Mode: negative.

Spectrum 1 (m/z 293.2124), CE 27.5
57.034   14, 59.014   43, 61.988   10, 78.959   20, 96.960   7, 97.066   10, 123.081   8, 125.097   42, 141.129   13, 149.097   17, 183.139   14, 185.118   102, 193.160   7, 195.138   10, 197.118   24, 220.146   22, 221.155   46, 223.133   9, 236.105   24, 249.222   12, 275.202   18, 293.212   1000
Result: The ion is C18H29O3-. Class: Fatty Acyls.
Peaks:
57.034 C3H5O-
59.014 C2H3O2-
97.066 C6H9O-
123.081 C8H11O-
125.097 C8H13O-
141.129 C9H17O-
149.097 C10H13O-
183.139 C11H19O2-
185.118 C10H17O3-
193.160 C13H21O-
197.118 C11H17O3- (loss of C7H12)
221.155 C14H21O2- (loss of C4H8O)
249.222 C17H29O- (loss of CO2)
275.202 C18H27O2- (loss of H2O)
293.212 C18H29O3- (precursor)

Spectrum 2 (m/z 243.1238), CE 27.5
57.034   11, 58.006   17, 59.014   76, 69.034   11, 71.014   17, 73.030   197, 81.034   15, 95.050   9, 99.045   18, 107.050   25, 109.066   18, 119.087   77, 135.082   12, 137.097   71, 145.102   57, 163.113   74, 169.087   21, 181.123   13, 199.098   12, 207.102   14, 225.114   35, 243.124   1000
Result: The ion is C12H19O5-.
Peaks:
57.034 C3H5O-
59.014 C2H3O2-
69.034 C4H5O-
71.014 C3H3O2-
73.030 C3H5O2-
81.034 C5H5O-
95.050 C6H7O-
99.045 C5H7O2-
107.050 C7H7O-
109.066 C7H9O-
119.087 C9H11-
135.082 C9H11O-
137.097 C9H13O-
145.102 C11H13- (loss of CH6O5)
163.113 C11H15O- (loss of CH4O4)
169.087 C9H13O3- (loss of C3H6O2)
181.123 C11H17O2- (loss of CH2O3)
199.098 C10H15O4- (loss of C2H4O)
207.102 C12H15O3- (loss of 2 H2O)
225.114 C12H17O4- (loss of H2O)
243.124 C12H19O5- (precursor)

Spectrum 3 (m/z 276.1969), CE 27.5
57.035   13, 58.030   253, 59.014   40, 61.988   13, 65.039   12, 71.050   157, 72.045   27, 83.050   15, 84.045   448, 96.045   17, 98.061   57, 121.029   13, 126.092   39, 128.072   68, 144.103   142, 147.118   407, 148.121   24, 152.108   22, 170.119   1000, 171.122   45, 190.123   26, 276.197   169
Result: The ion is C17H26NO2-.
Peaks:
58.030 C2H4NO-
59.014 C2H3O2-
71.050 C4H7O-
84.045 C4H6NO-
98.061 C5H8NO-
128.072 C6H10NO2-
144.103 C7H14NO2-
147.118 C11H15-
170.119 C9H16NO2-
276.197 C17H26NO2- (precursor)

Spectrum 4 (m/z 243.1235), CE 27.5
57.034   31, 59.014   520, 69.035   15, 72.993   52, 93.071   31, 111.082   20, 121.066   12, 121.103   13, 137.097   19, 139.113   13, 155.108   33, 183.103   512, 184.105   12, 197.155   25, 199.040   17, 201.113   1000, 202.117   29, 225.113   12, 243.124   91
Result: The ion is C12H19O5-.
Peaks:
59.014 C2H3O2-
72.993 C2HO3-
183.103 C10H15O3- (loss of C2H4O2)
201.113 C10H17O4- (loss of C2H2O)
243.124 C12H19O5- (precursor)

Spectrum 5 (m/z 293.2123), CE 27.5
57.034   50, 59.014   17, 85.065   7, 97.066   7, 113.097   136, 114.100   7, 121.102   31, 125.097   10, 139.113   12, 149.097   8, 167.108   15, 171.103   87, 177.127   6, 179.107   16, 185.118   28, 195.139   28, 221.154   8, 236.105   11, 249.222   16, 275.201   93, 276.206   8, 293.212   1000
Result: The ion is C18H29O3-. Class: Fatty Acyls.
Peaks:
57.034 C3H5O-
59.014 C2H3O2-
85.065 C5H9O-
97.066 C6H9O-
113.097 C7H13O-
121.102 C9H13-
125.097 C8H13O-
139.113 C9H15O-
167.108 C10H15O2-
171.103 C9H15O3-
179.107 C11H15O2-
185.118 C10H17O3-
195.139 C12H19O2- (loss of C6H10O)
293.212 C18H29O3- (precursor)

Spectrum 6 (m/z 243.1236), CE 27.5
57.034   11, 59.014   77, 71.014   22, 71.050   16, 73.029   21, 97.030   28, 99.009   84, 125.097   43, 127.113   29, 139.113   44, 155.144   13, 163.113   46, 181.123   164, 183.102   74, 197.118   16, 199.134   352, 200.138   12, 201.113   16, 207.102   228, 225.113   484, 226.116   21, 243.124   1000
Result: Putatively 4-Oxododecanedioic acid (C12H20O5, [M-H]-): C(=O)(CCCCCCCC(=O)O)CCC(=O)O Lipid shorthand: FA 12:2;O3. Class: Keto acids and derivatives.
Peaks:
59.014 C2H3O2- acetate or sugar cross-ring ion
71.050 C4H7O-
97.030 C5H5O2-
99.009 C4H3O3- from *C(=O)CCC(=O)O
125.097 C8H13O-
155.144 C10H19O- (loss of C2O4)
163.113 C11H15O- (loss of CH4O4)
181.123 C11H17O2- (loss of CH2O3)
183.102 C10H15O3- (loss of C2H4O2)
197.118 C11H17O3- (loss of CH2O2)
199.134 C11H19O3- (loss of CO2)
207.102 C12H15O3- (loss of 2 H2O)
225.113 C12H17O4- (loss of H2O)
243.124 C12H19O5- (precursor)

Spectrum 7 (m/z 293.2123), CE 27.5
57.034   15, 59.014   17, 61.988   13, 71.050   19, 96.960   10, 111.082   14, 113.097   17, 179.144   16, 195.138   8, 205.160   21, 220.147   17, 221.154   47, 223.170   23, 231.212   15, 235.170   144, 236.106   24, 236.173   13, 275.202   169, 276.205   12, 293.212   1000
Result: The ion is C18H29O3-. Class: Fatty Acyls.
Peaks:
57.034 C3H5O-
59.014 C2H3O2-
71.050 C4H7O-
111.082 C7H11O-
113.097 C7H13O-
179.144 C12H19O-
205.160 C14H21O- (loss of C4H8O2)
220.147 C14H20O2-•
221.154 C14H21O2- (loss of C4H8O)
223.170 C14H23O2- (loss of C4H6O)
231.212 C17H27- (loss of CH2O3)
235.170 C15H23O2- (loss of C3H6O)
275.202 C18H27O2- (loss of H2O)
293.212 C18H29O3- (precursor)

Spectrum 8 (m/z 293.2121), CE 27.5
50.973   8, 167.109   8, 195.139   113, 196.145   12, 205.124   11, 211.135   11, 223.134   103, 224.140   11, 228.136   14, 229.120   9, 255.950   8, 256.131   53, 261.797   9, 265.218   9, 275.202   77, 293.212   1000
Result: The ion is C18H29O3-. Class: Fatty Acyls.
Peaks:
167.109 C10H15O2-
195.139 C12H19O2- (loss of C6H10O)
205.124 C13H17O2- (loss of C5H12O)
211.135 C12H19O3- (loss of C6H10)
223.134 C13H19O3- (loss of C5H10)
265.218 C17H29O2- (loss of CO)
275.202 C18H27O2- (loss of H2O)
293.212 C18H29O3- (precursor)

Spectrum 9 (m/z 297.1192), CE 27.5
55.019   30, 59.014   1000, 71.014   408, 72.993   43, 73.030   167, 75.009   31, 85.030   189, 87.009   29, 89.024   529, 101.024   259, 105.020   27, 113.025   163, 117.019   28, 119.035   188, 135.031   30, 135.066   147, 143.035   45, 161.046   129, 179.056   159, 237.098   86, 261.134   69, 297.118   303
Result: The ion is C11H21O9-.
Peaks:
59.014 C2H3O2-
71.014 C3H3O2-
72.993 C2HO3-
73.030 C3H5O2-
85.030 C4H5O2-
89.024 C3H5O3-
101.024 C4H5O3-
113.025 C5H5O3-
119.035 C4H7O4-
135.066 C5H11O4-
143.035 C6H7O4-
161.046 C6H9O5-
179.056 C6H11O6-
237.098 C9H17O7- (loss of C2H4O2)
297.118 C11H21O9- (precursor)

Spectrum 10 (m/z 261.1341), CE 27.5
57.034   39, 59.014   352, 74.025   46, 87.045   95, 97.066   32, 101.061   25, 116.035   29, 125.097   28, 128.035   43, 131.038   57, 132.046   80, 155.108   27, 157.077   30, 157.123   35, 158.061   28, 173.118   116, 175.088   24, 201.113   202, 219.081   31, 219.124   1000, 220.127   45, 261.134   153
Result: The ion is C12H21O6-.
Peaks:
59.014 C2H3O2-
87.045 C4H7O2-
173.118 C9H17O3- (loss of C3H4O3)
201.113 C10H17O4- (loss of C2H4O2)
219.124 C10H19O5- (loss of C2H2O)
261.134 C12H21O6- (precursor)

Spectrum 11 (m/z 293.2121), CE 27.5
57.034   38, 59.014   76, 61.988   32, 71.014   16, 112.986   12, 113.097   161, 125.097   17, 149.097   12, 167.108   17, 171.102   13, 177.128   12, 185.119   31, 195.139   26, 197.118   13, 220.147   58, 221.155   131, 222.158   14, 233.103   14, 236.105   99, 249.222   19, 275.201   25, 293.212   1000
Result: The ion is C18H29O3-. Class: Fatty Acyls.
Peaks:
57.034 C3H5O-
59.014 C2H3O2-
71.014 C3H3O2-
113.097 C7H13O-
125.097 C8H13O-
149.097 C10H13O-
167.108 C10H15O2-
171.102 C9H15O3-
177.128 C12H17O-
185.119 C10H17O3-
195.139 C12H19O2- (loss of C6H10O)
197.118 C11H17O3- (loss of C7H12)
220.147 C14H20O2-•
221.155 C14H21O2- (loss of C4H8O)
249.222 C17H29O- (loss of CO2)
293.212 C18H29O3- (precursor)

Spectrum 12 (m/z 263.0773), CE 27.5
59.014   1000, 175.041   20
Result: Likely formula C10H16O8 ([M-H]-, ion C10H15O8-).
Peaks:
59.014 C2H3O2-

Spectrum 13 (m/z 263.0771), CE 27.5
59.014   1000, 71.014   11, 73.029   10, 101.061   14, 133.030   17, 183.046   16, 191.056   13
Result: Likely formula C10H16O8 ([M-H]-, ion C10H15O8-).
Peaks:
59.014 C2H3O2-

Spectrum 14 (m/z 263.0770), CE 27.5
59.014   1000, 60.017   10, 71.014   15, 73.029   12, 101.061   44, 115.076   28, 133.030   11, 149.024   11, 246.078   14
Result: Likely formula C10H16O8 ([M-H]-, ion C10H15O8-).
Peaks:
59.014 C2H3O2-
101.061 C5H9O2-

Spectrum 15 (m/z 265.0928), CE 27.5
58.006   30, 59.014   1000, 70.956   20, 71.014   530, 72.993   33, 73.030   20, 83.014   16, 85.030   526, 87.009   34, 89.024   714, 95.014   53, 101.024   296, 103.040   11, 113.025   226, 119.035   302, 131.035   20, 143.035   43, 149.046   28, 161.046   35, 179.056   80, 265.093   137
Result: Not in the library, but it fragments like 2-methylidene-4-[(2R,3R,4S,5S,6R)-3,4,5-trihydroxy-6-(hydroxymethyl)oxan-2-yl]oxybutanoic acid (C=C(CCOC1OC(CO)C(O)C(O)C1O)C(=O)O) offset by -12.0000 = -C. Ion C10H17O8-, neutral C10H18O8.
Peaks:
59.014 C2H3O2-
71.014 C3H3O2-
72.993 C2HO3-
73.030 C3H5O2-
83.014 C4H3O2-
85.030 C4H5O2-
87.009 C3H3O3-
89.024 C3H5O3-
95.014 C5H3O2-
101.024 C4H5O3-
103.040 C4H7O3-
113.025 C5H5O3-
119.035 C4H7O4-
131.035 C5H7O4-
143.035 C6H7O4-
265.093 C10H17O8- (precursor)

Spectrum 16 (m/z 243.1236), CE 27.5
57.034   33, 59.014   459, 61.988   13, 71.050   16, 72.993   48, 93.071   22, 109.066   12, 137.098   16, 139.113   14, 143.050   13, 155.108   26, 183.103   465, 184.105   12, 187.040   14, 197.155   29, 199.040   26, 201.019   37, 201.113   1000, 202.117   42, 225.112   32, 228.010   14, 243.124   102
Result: The ion is C12H19O5-.
Peaks:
59.014 C2H3O2-
72.993 C2HO3-
183.103 C10H15O3- (loss of C2H4O2)
201.113 C10H17O4- (loss of C2H2O)
243.124 C12H19O5- (precursor)

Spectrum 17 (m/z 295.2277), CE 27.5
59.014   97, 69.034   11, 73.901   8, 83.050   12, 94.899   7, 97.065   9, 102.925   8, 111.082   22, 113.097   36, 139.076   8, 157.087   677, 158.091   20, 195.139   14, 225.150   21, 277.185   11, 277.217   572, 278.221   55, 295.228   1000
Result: The ion is C18H31O3-. Class: Fatty Acyls.
Peaks:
59.014 C2H3O2-
113.097 C7H13O-
157.087 C8H13O3-
295.228 C18H31O3- (precursor)

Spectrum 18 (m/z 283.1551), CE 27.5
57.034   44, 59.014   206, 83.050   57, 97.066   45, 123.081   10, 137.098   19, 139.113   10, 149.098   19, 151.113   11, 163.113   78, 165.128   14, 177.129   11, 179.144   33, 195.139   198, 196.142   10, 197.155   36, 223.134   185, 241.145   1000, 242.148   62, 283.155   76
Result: The ion is C15H23O5-.
Peaks:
57.034 C3H5O-
59.014 C2H3O2-
83.050 C5H7O-
97.066 C6H9O-
163.113 C11H15O-
195.139 C12H19O2- (loss of C3H4O3)
223.134 C13H19O3- (loss of C2H4O2)
241.145 C13H21O4- (loss of C2H2O)
283.155 C15H23O5- (precursor)

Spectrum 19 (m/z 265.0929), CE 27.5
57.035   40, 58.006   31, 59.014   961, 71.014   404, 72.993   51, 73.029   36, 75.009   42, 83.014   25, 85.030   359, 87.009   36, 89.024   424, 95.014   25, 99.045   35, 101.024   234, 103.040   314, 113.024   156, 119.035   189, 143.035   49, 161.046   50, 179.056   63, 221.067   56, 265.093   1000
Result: Level 3: related to the [M-H]- ion of 2-methylidene-4-[(2R,3R,4S,5S,6R)-3,4,5-trihydroxy-6-(hydroxymethyl)oxan-2-yl]oxybutanoic acid, C=C(CCOC1OC(CO)C(O)C(O)C1O)C(=O)O, with -C (-12.0000 Da). So [M-H]- of C10H18O8. The link is tentative.
Peaks:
57.035 C3H5O-
59.014 C2H3O2-
71.014 C3H3O2-
72.993 C2HO3-
73.029 C3H5O2-
75.009 C2H3O3-
83.014 C4H3O2-
85.030 C4H5O2-
87.009 C3H3O3-
89.024 C3H5O3-
95.014 C5H3O2-
101.024 C4H5O3-
103.040 C4H7O3-
113.024 C5H5O3-
119.035 C4H7O4-
143.035 C6H7O4-
265.093 C10H17O8- (precursor)

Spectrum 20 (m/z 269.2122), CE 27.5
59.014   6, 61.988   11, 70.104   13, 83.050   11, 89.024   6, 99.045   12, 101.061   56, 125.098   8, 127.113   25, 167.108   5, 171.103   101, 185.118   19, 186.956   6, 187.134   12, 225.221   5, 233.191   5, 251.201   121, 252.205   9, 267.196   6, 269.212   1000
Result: The ion is C16H29O3-. Class: Fatty Acyls.
Peaks:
59.014 C2H3O2-
83.050 C5H7O-
89.024 C3H5O3-
99.045 C5H7O2-
101.061 C5H9O2-
125.098 C8H13O-
127.113 C8H15O-
167.108 C10H15O2-
171.103 C9H15O3- (loss of C7H14)
185.118 C10H17O3- (loss of C6H12)
187.134 C10H19O3- (loss of C6H10)
233.191 C16H25O- (loss of 2 H2O)
251.201 C16H27O2- (loss of H2O)
269.212 C16H29O3- (precursor)

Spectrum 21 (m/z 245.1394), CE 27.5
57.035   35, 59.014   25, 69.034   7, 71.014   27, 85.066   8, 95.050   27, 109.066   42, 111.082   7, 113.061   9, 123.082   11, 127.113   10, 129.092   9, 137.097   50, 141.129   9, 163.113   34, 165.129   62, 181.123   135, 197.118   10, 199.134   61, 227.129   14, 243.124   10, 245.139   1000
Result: The ion is C12H21O5-.
Peaks:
57.035 C3H5O-
59.014 C2H3O2-
69.034 C4H5O-
71.014 C3H3O2-
85.066 C5H9O-
95.050 C6H7O-
109.066 C7H9O-
111.082 C7H11O-
113.061 C6H9O2-
123.082 C8H11O-
127.113 C8H15O-
129.092 C7H13O2-
137.097 C9H13O-
141.129 C9H17O-
163.113 C11H15O- (loss of CH6O4)
165.129 C11H17O- (loss of CH4O4)
181.123 C11H17O2- (loss of CH2O2 + H2O)
197.118 C11H17O3- (loss of CH4O2)
199.134 C11H19O3- (loss of CH2O2)
227.129 C12H19O4- (loss of H2O)
245.139 C12H21O5- (precursor)

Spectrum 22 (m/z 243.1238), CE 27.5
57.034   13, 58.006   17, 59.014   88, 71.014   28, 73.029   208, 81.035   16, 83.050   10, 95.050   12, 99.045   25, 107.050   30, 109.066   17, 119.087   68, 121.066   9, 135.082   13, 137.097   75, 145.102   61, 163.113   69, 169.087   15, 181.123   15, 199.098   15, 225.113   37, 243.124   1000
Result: The ion is C12H19O5-.
Peaks:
57.034 C3H5O-
59.014 C2H3O2-
71.014 C3H3O2-
73.029 C3H5O2-
81.035 C5H5O-
83.050 C5H7O-
95.050 C6H7O-
99.045 C5H7O2-
107.050 C7H7O-
109.066 C7H9O-
119.087 C9H11-
121.066 C8H9O-
135.082 C9H11O-
137.097 C9H13O-
145.102 C11H13- (loss of CH6O5)
163.113 C11H15O- (loss of CH4O4)
169.087 C9H13O3- (loss of C3H6O2)
181.123 C11H17O2- (loss of CH2O3)
199.098 C10H15O4- (loss of C2H4O)
243.124 C12H19O5- (precursor)

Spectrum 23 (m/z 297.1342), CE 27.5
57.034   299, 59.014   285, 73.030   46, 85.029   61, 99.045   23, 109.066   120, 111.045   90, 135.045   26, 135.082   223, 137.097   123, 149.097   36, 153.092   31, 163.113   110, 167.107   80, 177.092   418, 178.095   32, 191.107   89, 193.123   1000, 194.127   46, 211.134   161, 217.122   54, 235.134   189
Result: Likely formula C15H22O6 ([M-H]-, ion C15H21O6-).
Peaks:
57.034 C3H5O-
59.014 C2H3O2-
73.030 C3H5O2-
85.029 C4H5O2-
109.066 C7H9O-
111.045 C6H7O2-
135.082 C9H11O-
137.097 C9H13O-
163.113 C11H15O-
177.092 C11H13O2-
193.123 C12H17O2-
211.134 C12H19O3- (loss of C3H2O3)
235.134 C14H19O3- (loss of CH2O3)

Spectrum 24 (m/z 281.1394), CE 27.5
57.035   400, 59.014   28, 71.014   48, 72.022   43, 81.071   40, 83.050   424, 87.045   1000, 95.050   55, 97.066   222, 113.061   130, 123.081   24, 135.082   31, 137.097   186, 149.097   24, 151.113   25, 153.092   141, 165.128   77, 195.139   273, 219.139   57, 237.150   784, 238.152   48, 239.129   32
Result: Likely formula C15H22O5 ([M-H]-, ion C15H21O5-).
Peaks:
57.035 C3H5O-
71.014 C3H3O2-
81.071 C6H9-
83.050 C5H7O-
87.045 C4H7O2-
95.050 C6H7O-
97.066 C6H9O-
113.061 C6H9O2-
137.097 C9H13O-
153.092 C9H13O2-
165.128 C11H17O-
195.139 C12H19O2- (loss of C3H2O3)
219.139 C14H19O2- (loss of CH2O3)
237.150 C14H21O3- (loss of CO2)

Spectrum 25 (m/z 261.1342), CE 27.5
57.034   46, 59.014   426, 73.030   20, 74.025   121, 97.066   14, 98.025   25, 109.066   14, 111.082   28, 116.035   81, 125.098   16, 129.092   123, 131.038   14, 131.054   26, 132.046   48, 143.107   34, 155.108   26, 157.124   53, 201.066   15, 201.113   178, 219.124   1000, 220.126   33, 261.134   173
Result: The ion is C12H21O6-.
Peaks:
57.034 C3H5O-
59.014 C2H3O2-
129.092 C7H13O2-
157.124 C9H17O2-
201.113 C10H17O4- (loss of C2H4O2)
219.124 C10H19O5- (loss of C2H2O)
261.134 C12H21O6- (precursor)

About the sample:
Organism listed for the study: Zanthoxylum armatum
Acquired on: Q Exactive
Data set: Reference metabolome of Zanthoxylum armatum, several tissues, redundant spectra removed
